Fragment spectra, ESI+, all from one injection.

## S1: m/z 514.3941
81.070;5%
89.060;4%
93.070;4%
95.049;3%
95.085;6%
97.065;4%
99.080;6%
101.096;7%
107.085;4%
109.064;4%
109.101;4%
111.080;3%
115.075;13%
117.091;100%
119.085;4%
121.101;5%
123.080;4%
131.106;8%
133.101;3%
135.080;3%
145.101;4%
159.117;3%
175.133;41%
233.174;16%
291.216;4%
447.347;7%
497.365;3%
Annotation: Ion C25H56NO9+, likely [M+NH4]+ of C25H52O9; structure open. Retention time: 9.0 min.
Peak assignments: m/z 81.070 C6H9+ | m/z 93.070 C7H9+ | m/z 95.085 C7H11+ | m/z 99.080 C6H11O+ | m/z 101.096 C6H13O+ | m/z 107.085 C8H11+ | m/z 109.101 C8H13+ | m/z 115.075 C6H11O2+ | m/z 117.091 C6H13O2+ | m/z 131.106 C7H15O2+ | m/z 175.133 C9H19O3+ | m/z 233.174 C12H25O4+

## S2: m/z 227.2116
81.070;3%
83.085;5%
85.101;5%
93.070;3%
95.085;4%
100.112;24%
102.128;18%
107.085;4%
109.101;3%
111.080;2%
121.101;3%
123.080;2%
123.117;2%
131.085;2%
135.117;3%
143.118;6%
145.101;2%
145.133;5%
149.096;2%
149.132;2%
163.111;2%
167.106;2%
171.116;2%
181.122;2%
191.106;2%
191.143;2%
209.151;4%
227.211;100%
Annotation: Ion C13H27N2O+, likely [M+H]+ of C13H26N2O; structure open. Retention time: 9.1 min.
Peak assignments: m/z 81.070 C6H9+ (loss of C7H18N2O) | m/z 83.085 C6H11+ (loss of C7H16N2O) | m/z 85.101 C6H13+ (loss of C7H14N2O) | m/z 93.070 C7H9+ (loss of C6H18N2O) | m/z 95.085 C7H11+ (loss of C6H16N2O) | m/z 100.112 C6H14N+ (loss of C7H13NO) | m/z 102.128 C6H16N+ (loss of C7H11NO) | m/z 107.085 C8H11+ (loss of C5H16N2O) | m/z 109.101 C8H13+ (loss of C5H14N2O) | m/z 111.080 C7H11O+ (loss of C6H16N2) | m/z 123.080 C8H11O+ (loss of C5H16N2) | m/z 123.117 C9H15+ (loss of C4H12N2O) | m/z 135.117 C10H15+ (loss of C3H12N2O) | m/z 143.118 C7H15N2O+ (loss of C6H12) | m/z 145.133 C7H17N2O+ (loss of C6H10) | m/z 149.132 C11H17+ (loss of C2H10N2O) | m/z 227.211 C13H27N2O+ (precursor)

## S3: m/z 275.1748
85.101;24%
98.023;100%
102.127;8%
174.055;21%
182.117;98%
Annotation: Ion C16H23N2O2+, likely [M+H]+ of C16H22N2O2; structure open. Retention time: 9.6 min.
Peak assignments: m/z 85.101 C6H13+ (loss of C10H10N2O2) | m/z 98.023 C4H4NO2+ (loss of C12H19N) | m/z 102.127 C6H16N+ (loss of C10H7NO2) | m/z 174.055 C10H8NO2+ (loss of C6H15N) | m/z 182.117 C10H16NO2+ (loss of C6H7N)

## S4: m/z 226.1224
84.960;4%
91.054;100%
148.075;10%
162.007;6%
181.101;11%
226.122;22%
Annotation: Ion C15H16NO+, likely [M+H]+ of C15H15NO; structure open. Retention time: 9.0 min.
Peak assignments: m/z 91.054 C7H7+ (loss of C8H9NO) | m/z 148.075 C9H10NO+ (loss of C6H6) | m/z 181.101 C14H13+ (loss of CH3NO) | m/z 226.122 C15H16NO+ (precursor)
Structure candidates for C15H15NO [M+H]+, most likely first: 35% N,N-dibenzylformamide, O=CN(Cc1ccccc1)Cc1ccccc1 | 12% N-Benzyl-2-phenylacetamide, O=C(Cc1ccccc1)NCc1ccccc1 | 53% none of these

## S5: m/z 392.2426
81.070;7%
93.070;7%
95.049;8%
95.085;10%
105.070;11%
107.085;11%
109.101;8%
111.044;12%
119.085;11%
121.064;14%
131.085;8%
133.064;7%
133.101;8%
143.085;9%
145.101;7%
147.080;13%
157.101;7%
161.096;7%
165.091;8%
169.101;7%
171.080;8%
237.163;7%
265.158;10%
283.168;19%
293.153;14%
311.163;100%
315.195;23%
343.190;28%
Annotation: Composition C22H34NO5+; not identified further. Retention time: 9.9 min.
Peak assignments: m/z 81.070 C6H9+ | m/z 93.070 C7H9+ | m/z 95.049 C6H7O+ | m/z 95.085 C7H11+ | m/z 105.070 C8H9+ | m/z 107.085 C8H11+ | m/z 109.101 C8H13+ | m/z 111.044 C6H7O2+ | m/z 119.085 C9H11+ | m/z 121.064 C8H9O+ | m/z 131.085 C10H11+ | m/z 133.064 C9H9O+ | m/z 143.085 C11H11+ | m/z 147.080 C10H11O+ | m/z 157.101 C12H13+ | m/z 161.096 C11H13O+ | m/z 165.091 C10H13O2+ | m/z 169.101 C13H13+ | m/z 171.080 C12H11O+ | m/z 265.158 C19H21O+ (loss of C3H13NO4) | m/z 283.168 C19H23O2+ (loss of C3H11NO3) | m/z 293.153 C20H21O2+ (loss of C2H13NO3) | m/z 311.163 C20H23O3+ (loss of C2H11NO2) | m/z 315.195 C20H27O3+ (loss of C2H7NO2) | m/z 343.190 C21H27O4+ (loss of CH7NO)

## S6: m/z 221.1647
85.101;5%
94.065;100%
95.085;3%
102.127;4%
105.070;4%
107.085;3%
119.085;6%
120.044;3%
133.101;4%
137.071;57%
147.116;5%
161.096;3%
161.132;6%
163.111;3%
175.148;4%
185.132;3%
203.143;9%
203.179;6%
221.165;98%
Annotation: Ion C13H21N2O+, likely [M+H]+ of C13H20N2O; structure open. Retention time: 9.0 min.
Peak assignments: m/z 85.101 C6H13+ (loss of C7H8N2O) | m/z 94.065 C6H8N+ (loss of C7H13NO) | m/z 102.127 C6H16N+ (loss of C7H5NO) | m/z 119.085 C9H11+ (loss of C4H10N2O) | m/z 137.071 C7H9N2O+ (loss of C6H12) | m/z 147.116 C11H15+ (loss of C2H6N2O) | m/z 161.132 C12H17+ (loss of CH4N2O) | m/z 221.165 C13H21N2O+ (precursor)

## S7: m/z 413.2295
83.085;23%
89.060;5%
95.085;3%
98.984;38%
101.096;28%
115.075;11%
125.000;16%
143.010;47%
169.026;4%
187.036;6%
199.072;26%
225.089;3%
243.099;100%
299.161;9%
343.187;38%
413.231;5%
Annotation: Ion C18H38O8P+, likely [M+H]+ of C18H37O8P; structure open. Retention time: 9.4 min.
Peak assignments: m/z 83.085 C6H11+ | m/z 89.060 C4H9O2+ | m/z 98.984 H4O4P+ | m/z 101.096 C6H13O+ | m/z 115.075 C6H11O2+ | m/z 125.000 C2H6O4P+ | m/z 143.010 C2H8O5P+ | m/z 169.026 C4H10O5P+ | m/z 187.036 C4H12O6P+ | m/z 199.072 C6H16O5P+ | m/z 243.099 C8H20O6P+ (loss of C10H18O2) | m/z 299.161 C12H28O6P+ (loss of C6H10O2) | m/z 343.187 C14H32O7P+ (loss of C4H6O) | m/z 413.231 C18H38O8P+ (precursor)

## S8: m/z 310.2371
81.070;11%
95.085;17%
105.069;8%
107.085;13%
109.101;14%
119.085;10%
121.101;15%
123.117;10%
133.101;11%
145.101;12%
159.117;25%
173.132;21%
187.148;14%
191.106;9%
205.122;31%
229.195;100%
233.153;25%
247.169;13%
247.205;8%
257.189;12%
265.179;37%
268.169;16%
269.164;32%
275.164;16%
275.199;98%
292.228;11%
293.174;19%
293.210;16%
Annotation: Composition C18H32NO3+; not identified further. Retention time: 9.4 min.
Peak assignments: m/z 81.070 C6H9+ | m/z 95.085 C7H11+ | m/z 105.069 C8H9+ | m/z 107.085 C8H11+ | m/z 109.101 C8H13+ | m/z 119.085 C9H11+ (loss of C9H21NO3) | m/z 123.117 C9H15+ (loss of C9H17NO3) | m/z 229.195 C17H25+ (loss of CH7NO3) | m/z 233.153 C15H21O2+ (loss of C3H11NO) | m/z 247.169 C16H23O2+ (loss of C2H9NO) | m/z 247.205 C17H27O+ (loss of CH5NO2) | m/z 257.189 C18H25O+ (loss of 2 H2O + NH3) | m/z 265.179 C16H25O3+ (loss of C2H7N) | m/z 275.199 C18H27O2+ (loss of H2O + NH3) | m/z 293.210 C18H29O3+ (loss of NH3)

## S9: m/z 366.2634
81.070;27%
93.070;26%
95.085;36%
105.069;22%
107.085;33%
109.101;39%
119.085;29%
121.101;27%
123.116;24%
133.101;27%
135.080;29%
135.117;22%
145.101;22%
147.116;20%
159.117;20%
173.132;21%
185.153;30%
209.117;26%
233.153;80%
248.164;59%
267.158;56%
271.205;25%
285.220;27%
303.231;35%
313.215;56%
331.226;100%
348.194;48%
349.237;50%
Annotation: Composition C21H36NO4+; not identified further. Retention time: 10.0 min.
Peak assignments: m/z 81.070 C6H9+ | m/z 93.070 C7H9+ | m/z 95.085 C7H11+ | m/z 105.069 C8H9+ | m/z 107.085 C8H11+ | m/z 109.101 C8H13+ | m/z 119.085 C9H11+ | m/z 123.116 C9H15+ | m/z 135.080 C9H11O+ | m/z 135.117 C10H15+ | m/z 147.116 C11H15+ | m/z 173.132 C13H17+ (loss of C8H19NO4) | m/z 185.153 C11H21O2+ (loss of C10H15NO2) | m/z 209.117 C12H17O3+ (loss of C9H19NO) | m/z 233.153 C15H21O2+ (loss of C6H15NO2) | m/z 248.164 C15H22NO2+ (loss of C6H14O2) | m/z 267.158 C15H23O4+ (loss of C6H13N) | m/z 271.205 C19H27O+ (loss of C2H9NO3) | m/z 285.220 C20H29O+ (loss of CH7NO3) | m/z 303.231 C20H31O2+ (loss of CH5NO2) | m/z 313.215 C21H29O2+ (loss of 2 H2O + NH3) | m/z 331.226 C21H31O3+ (loss of H2O + NH3) | m/z 349.237 C21H33O4+ (loss of NH3)

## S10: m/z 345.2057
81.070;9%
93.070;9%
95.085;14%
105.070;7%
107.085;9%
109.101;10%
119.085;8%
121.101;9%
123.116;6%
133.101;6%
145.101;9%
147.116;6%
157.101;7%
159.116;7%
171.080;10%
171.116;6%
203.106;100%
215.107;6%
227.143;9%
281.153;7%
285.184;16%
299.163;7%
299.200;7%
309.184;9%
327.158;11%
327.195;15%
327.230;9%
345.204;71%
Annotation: Composition C21H29O4+; not identified further. Retention time: 9.5 min.
Peak assignments: m/z 81.070 C6H9+ | m/z 93.070 C7H9+ | m/z 95.085 C7H11+ | m/z 105.070 C8H9+ | m/z 107.085 C8H11+ | m/z 109.101 C8H13+ | m/z 119.085 C9H11+ | m/z 123.116 C9H15+ | m/z 147.116 C11H15+ (loss of C10H14O4) | m/z 157.101 C12H13+ (loss of C9H16O4) | m/z 171.080 C12H11O+ (loss of C9H18O3) | m/z 171.116 C13H15+ (loss of C8H14O4) | m/z 203.106 C13H15O2+ (loss of C8H14O2) | m/z 215.107 C14H15O2+ (loss of C7H14O2) | m/z 227.143 C16H19O+ (loss of C5H10O3) | m/z 281.153 C19H21O2+ (loss of C2H8O2) | m/z 285.184 C19H25O2+ (loss of C2H4O2) | m/z 299.163 C19H23O3+ (loss of C2H6O) | m/z 299.200 C20H27O2+ (loss of CH2O2) | m/z 309.184 C21H25O2+ (loss of 2 H2O) | m/z 327.195 C21H27O3+ (loss of H2O) | m/z 345.204 C21H29O4+ (precursor)

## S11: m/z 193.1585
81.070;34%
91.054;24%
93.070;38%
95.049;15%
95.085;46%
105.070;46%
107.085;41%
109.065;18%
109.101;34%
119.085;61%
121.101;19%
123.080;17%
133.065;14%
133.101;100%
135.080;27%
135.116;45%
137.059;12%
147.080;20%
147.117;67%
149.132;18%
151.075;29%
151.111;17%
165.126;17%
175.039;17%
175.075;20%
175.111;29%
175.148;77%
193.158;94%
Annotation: Composition C13H21O+; not identified further. May be an in-source fragment. Retention time: 9.3 min.
Peak assignments: m/z 81.070 C6H9+ (loss of C7H12O) | m/z 91.054 C7H7+ (loss of C6H14O) | m/z 93.070 C7H9+ (loss of C6H12O) | m/z 95.049 C6H7O+ (loss of C7H14) | m/z 95.085 C7H11+ (loss of C6H10O) | m/z 105.070 C8H9+ (loss of C5H12O) | m/z 107.085 C8H11+ (loss of C5H10O) | m/z 109.065 C7H9O+ (loss of C6H12) | m/z 109.101 C8H13+ (loss of C5H8O) | m/z 119.085 C9H11+ (loss of C4H10O) | m/z 123.080 C8H11O+ (loss of C5H10) | m/z 135.080 C9H11O+ (loss of C4H10) | m/z 135.116 C10H15+ (loss of C3H6O) | m/z 147.117 C11H15+ (loss of C2H6O) | m/z 149.132 C11H17+ (loss of C2H4O) | m/z 151.111 C10H15O+ (loss of C3H6) | m/z 165.126 C11H17O+ (loss of C2H4) | m/z 175.148 C13H19+ (loss of H2O) | m/z 193.158 C13H21O+ (precursor)

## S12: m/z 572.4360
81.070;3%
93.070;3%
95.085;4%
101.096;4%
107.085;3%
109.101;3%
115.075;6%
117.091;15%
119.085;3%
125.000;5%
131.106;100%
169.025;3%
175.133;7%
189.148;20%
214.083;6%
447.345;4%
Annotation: Ion C28H62NO10+, likely [M+NH4]+ of C28H58O10; structure open. Retention time: 9.7 min.
Peak assignments: m/z 115.075 C6H11O2+ | m/z 117.091 C6H13O2+ | m/z 131.106 C7H15O2+ | m/z 175.133 C9H19O3+ | m/z 189.148 C10H21O3+
Structure candidates for C28H58O10 [M+NH4]+, most likely first: 24% COCC(C)OCC(C)OCC(C)OCC(C)OCC(C)OCC(C)OCC(C)OCC(C)OCC(C)O | 9% COC(C)COC(C)COC(C)COC(C)COC(C)COC(C)COC(C)COC(C)COC(C)CO | 67% none of these

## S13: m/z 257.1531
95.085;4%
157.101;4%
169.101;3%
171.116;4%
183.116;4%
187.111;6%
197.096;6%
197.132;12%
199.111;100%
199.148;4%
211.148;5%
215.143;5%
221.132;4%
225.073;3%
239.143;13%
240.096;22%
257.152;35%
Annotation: Composition C17H21O2+; not identified further. Retention time: 9.6 min.
Peak assignments: m/z 157.101 C12H13+ (loss of C5H8O2) | m/z 171.116 C13H15+ (loss of C4H6O2) | m/z 187.111 C13H15O+ (loss of C4H6O) | m/z 197.096 C14H13O+ (loss of C3H8O) | m/z 197.132 C15H17+ (loss of C2H4O2) | m/z 199.111 C14H15O+ (loss of C3H6O) | m/z 199.148 C15H19+ (loss of C2H2O2) | m/z 211.148 C16H19+ (loss of CH2O2) | m/z 215.143 C15H19O+ (loss of C2H2O) | m/z 239.143 C17H19O+ (loss of H2O) | m/z 257.152 C17H21O2+ (precursor)

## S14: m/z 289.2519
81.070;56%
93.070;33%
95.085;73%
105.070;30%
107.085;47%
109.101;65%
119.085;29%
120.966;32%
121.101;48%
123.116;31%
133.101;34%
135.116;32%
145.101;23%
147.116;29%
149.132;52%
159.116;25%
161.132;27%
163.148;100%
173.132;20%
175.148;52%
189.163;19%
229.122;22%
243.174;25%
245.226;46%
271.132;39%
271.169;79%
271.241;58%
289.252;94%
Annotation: Composition C20H33O+; not identified further. Retention time: 9.0 min.
Peak assignments: m/z 81.070 C6H9+ | m/z 93.070 C7H9+ (loss of C13H24O) | m/z 95.085 C7H11+ (loss of C13H22O) | m/z 105.070 C8H9+ (loss of C12H24O) | m/z 107.085 C8H11+ (loss of C12H22O) | m/z 109.101 C8H13+ (loss of C12H20O) | m/z 119.085 C9H11+ (loss of C11H22O) | m/z 123.116 C9H15+ (loss of C11H18O) | m/z 135.116 C10H15+ (loss of C10H18O) | m/z 147.116 C11H15+ (loss of C9H18O) | m/z 149.132 C11H17+ (loss of C9H16O) | m/z 161.132 C12H17+ (loss of C8H16O) | m/z 163.148 C12H19+ (loss of C8H14O) | m/z 173.132 C13H17+ (loss of C7H16O) | m/z 175.148 C13H19+ (loss of C7H14O) | m/z 189.163 C14H21+ (loss of C6H12O) | m/z 245.226 C18H29+ (loss of C2H4O) | m/z 271.241 C20H31+ (loss of H2O) | m/z 289.252 C20H33O+ (precursor)

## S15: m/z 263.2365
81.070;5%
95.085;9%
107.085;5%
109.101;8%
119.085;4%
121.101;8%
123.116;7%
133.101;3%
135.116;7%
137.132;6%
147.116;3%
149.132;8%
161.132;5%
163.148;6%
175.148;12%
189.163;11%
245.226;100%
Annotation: Composition C18H31O+; not identified further. Retention time: 9.3 min.
Peak assignments: m/z 81.070 C6H9+ (loss of C12H22O) | m/z 95.085 C7H11+ (loss of C11H20O) | m/z 107.085 C8H11+ (loss of C10H20O) | m/z 109.101 C8H13+ (loss of C10H18O) | m/z 123.116 C9H15+ (loss of C9H16O) | m/z 135.116 C10H15+ (loss of C8H16O) | m/z 137.132 C10H17+ (loss of C8H14O) | m/z 149.132 C11H17+ (loss of C7H14O) | m/z 161.132 C12H17+ (loss of C6H14O) | m/z 163.148 C12H19+ (loss of C6H12O) | m/z 175.148 C13H19+ (loss of C5H12O) | m/z 189.163 C14H21+ (loss of C4H10O) | m/z 245.226 C18H29+ (loss of H2O)

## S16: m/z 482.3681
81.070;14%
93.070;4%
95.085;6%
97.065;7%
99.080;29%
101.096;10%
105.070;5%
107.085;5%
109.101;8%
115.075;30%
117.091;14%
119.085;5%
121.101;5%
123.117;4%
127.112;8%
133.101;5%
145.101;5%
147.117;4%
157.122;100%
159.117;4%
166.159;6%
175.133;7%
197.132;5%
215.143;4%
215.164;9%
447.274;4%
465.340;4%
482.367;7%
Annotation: Ion C24H52NO8+, likely [M+NH4]+ of C24H48O8; structure open. Retention time: 9.7 min.
Peak assignments: m/z 81.070 C6H9+ | m/z 93.070 C7H9+ | m/z 95.085 C7H11+ | m/z 97.065 C6H9O+ | m/z 99.080 C6H11O+ | m/z 101.096 C6H13O+ | m/z 105.070 C8H9+ | m/z 107.085 C8H11+ | m/z 109.101 C8H13+ | m/z 115.075 C6H11O2+ | m/z 117.091 C6H13O2+ | m/z 119.085 C9H11+ | m/z 127.112 C8H15O+ | m/z 157.122 C9H17O2+ | m/z 166.159 C11H20N+ | m/z 175.133 C9H19O3+ | m/z 197.132 C15H17+ | m/z 215.143 C15H19O+ | m/z 215.164 C12H23O3+ | m/z 465.340 C24H49O8+ (loss of NH3) | m/z 482.367 C24H52NO8+ (precursor)

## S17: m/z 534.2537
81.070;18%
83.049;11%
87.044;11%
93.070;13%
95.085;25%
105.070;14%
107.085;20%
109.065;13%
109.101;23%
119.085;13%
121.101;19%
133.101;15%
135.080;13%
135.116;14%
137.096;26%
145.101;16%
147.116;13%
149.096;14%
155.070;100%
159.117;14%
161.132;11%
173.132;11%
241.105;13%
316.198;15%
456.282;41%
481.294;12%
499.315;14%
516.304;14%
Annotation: Ion C24H40NO12+, likely [M+NH4]+ of C24H36O12; structure open. Retention time: 9.8 min.
Peak assignments: m/z 81.070 C6H9+ | m/z 83.049 C5H7O+ | m/z 87.044 C4H7O2+ | m/z 93.070 C7H9+ | m/z 95.085 C7H11+ | m/z 105.070 C8H9+ | m/z 107.085 C8H11+ | m/z 109.065 C7H9O+ | m/z 109.101 C8H13+ | m/z 119.085 C9H11+ | m/z 135.080 C9H11O+ | m/z 135.116 C10H15+ | m/z 137.096 C9H13O+ | m/z 147.116 C11H15+ | m/z 149.096 C10H13O+ | m/z 155.070 C8H11O3+ | m/z 161.132 C12H17+ | m/z 173.132 C13H17+
Structure candidates for C24H36O12 [M+NH4]+, most likely first: 37% CC1CC(=O)OC(C)CC(=O)OC(C)CC(=O)OC(C)CC(=O)OC(C)CC(=O)OC(C)CC(=O)O1 | 63% none of these

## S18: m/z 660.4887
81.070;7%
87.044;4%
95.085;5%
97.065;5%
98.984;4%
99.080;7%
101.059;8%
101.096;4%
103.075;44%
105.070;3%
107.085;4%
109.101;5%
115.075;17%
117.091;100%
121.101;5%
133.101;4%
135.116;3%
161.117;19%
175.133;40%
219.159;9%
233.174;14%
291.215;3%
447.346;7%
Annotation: Ion C32H70NO12+, likely [M+NH4]+ of C32H66O12; structure open. Retention time: 9.0 min.
Peak assignments: m/z 81.070 C6H9+ | m/z 87.044 C4H7O2+ | m/z 95.085 C7H11+ | m/z 97.065 C6H9O+ | m/z 99.080 C6H11O+ | m/z 101.059 C5H9O2+ | m/z 103.075 C5H11O2+ | m/z 109.101 C8H13+ | m/z 115.075 C6H11O2+ | m/z 117.091 C6H13O2+ | m/z 161.117 C8H17O3+ | m/z 175.133 C9H19O3+ | m/z 219.159 C11H23O4+ | m/z 233.174 C12H25O4+
Structure candidates for C32H66O12 [M+NH4]+, most likely first: 8% CC(O)COC(C)COC(C)COC(C)COC(C)COC(C)COC(C)COC(C)COC(C)COC(C)COCCO (in silico) | 6% CC(CO)OCC(C)OCC(C)OCC(C)OCC(C)OCC(C)OCC(C)OCC(C)OCC(C)OCC(C)OCCO (in silico) | 4% CCOCC(O)COC(C)COC(C)COC(C)COC(C)COC(C)COC(C)COC(C)COC(C)COC(C)CO | 82% none of these

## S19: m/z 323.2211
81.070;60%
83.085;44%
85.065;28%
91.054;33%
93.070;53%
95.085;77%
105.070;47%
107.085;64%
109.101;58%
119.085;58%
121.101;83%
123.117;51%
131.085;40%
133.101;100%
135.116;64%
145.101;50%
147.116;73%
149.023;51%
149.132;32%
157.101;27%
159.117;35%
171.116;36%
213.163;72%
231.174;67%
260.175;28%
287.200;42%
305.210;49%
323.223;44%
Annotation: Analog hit: FA 18:3;O | [M+H-H2O]+ | delta +46.0055 | +CH2O2. Ion formula C19H31O4+. The scaffold is a hypothesis. Retention time: 9.1 min.
Peak assignments: m/z 81.070 C6H9+ | m/z 83.085 C6H11+ | m/z 91.054 C7H7+ | m/z 93.070 C7H9+ | m/z 95.085 C7H11+ | m/z 105.070 C8H9+ | m/z 107.085 C8H11+ | m/z 109.101 C8H13+ | m/z 119.085 C9H11+ | m/z 123.117 C9H15+ | m/z 131.085 C10H11+ (loss of C9H20O4) | m/z 135.116 C10H15+ (loss of C9H16O4) | m/z 147.116 C11H15+ (loss of C8H16O4) | m/z 149.132 C11H17+ (loss of C8H14O4) | m/z 171.116 C13H15+ (loss of C6H16O4) | m/z 213.163 C16H21+ (loss of C3H10O4) | m/z 231.174 C16H23O+ (loss of C3H8O3) | m/z 287.200 C19H27O2+ (loss of 2 H2O) | m/z 305.210 C19H29O3+ (loss of H2O) | m/z 323.223 C19H31O4+ (precursor)

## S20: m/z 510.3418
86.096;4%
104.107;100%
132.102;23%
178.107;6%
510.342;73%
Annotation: Composition C28H48NO7+; not identified further. Class: Fatty Acyls. Retention time: 9.6 min.
Peak assignments: m/z 86.096 C5H12N+ | m/z 104.107 C5H14NO+ | m/z 132.102 C6H14NO2+ | m/z 178.107 C7H16NO4+ | m/z 510.342 C28H48NO7+ (precursor)

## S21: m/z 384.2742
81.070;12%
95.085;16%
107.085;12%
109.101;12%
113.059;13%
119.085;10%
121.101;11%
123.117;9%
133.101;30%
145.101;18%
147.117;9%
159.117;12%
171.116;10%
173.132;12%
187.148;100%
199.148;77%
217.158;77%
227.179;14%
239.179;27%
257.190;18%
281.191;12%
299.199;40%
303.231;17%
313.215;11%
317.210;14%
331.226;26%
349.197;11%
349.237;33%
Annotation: Ion C21H38NO5+, likely [M+NH4]+ of C21H34O5; structure open. Retention time: 9.4 min.
Peak assignments: m/z 81.070 C6H9+ | m/z 95.085 C7H11+ | m/z 107.085 C8H11+ | m/z 109.101 C8H13+ | m/z 113.059 C6H9O2+ | m/z 119.085 C9H11+ | m/z 123.117 C9H15+ | m/z 147.117 C11H15+ | m/z 171.116 C13H15+ | m/z 173.132 C13H17+ | m/z 187.148 C14H19+ (loss of C7H19NO5) | m/z 199.148 C15H19+ (loss of C6H19NO5) | m/z 239.179 C18H23+ (loss of C3H15NO5) | m/z 257.190 C18H25O+ (loss of C3H13NO4) | m/z 299.199 C20H27O2+ (loss of CH11NO3) | m/z 303.231 C20H31O2+ (loss of CH7NO3) | m/z 313.215 C21H29O2+ (loss of H9NO3) | m/z 317.210 C20H29O3+ (loss of CH9NO2) | m/z 331.226 C21H31O3+ (loss of 2 H2O + NH3) | m/z 349.237 C21H33O4+ (loss of H2O + NH3)

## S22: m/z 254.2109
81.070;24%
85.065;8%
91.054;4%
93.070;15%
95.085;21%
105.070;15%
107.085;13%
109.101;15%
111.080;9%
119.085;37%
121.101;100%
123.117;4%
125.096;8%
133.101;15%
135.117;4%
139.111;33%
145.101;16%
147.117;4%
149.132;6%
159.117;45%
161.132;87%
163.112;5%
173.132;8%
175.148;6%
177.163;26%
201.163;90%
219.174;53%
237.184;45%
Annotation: Composition C15H28NO2+; not identified further. Retention time: 9.6 min.
Peak assignments: m/z 81.070 C6H9+ (loss of C9H19NO2) | m/z 85.065 C5H9O+ (loss of C10H19NO) | m/z 93.070 C7H9+ (loss of C8H19NO2) | m/z 95.085 C7H11+ (loss of C8H17NO2) | m/z 105.070 C8H9+ (loss of C7H19NO2) | m/z 107.085 C8H11+ (loss of C7H17NO2) | m/z 109.101 C8H13+ (loss of C7H15NO2) | m/z 111.080 C7H11O+ (loss of C8H17NO) | m/z 119.085 C9H11+ (loss of C6H17NO2) | m/z 123.117 C9H15+ (loss of C6H13NO2) | m/z 125.096 C8H13O+ (loss of C7H15NO) | m/z 135.117 C10H15+ (loss of C5H13NO2) | m/z 139.111 C9H15O+ (loss of C6H13NO) | m/z 149.132 C11H17+ (loss of C4H11NO2) | m/z 161.132 C12H17+ (loss of C3H11NO2) | m/z 173.132 C13H17+ (loss of C2H11NO2) | m/z 175.148 C13H19+ (loss of C2H9NO2) | m/z 177.163 C13H21+ (loss of C2H7NO2) | m/z 201.163 C15H21+ (loss of 2 H2O + NH3) | m/z 219.174 C15H23O+ (loss of H2O + NH3) | m/z 237.184 C15H25O2+ (loss of NH3)
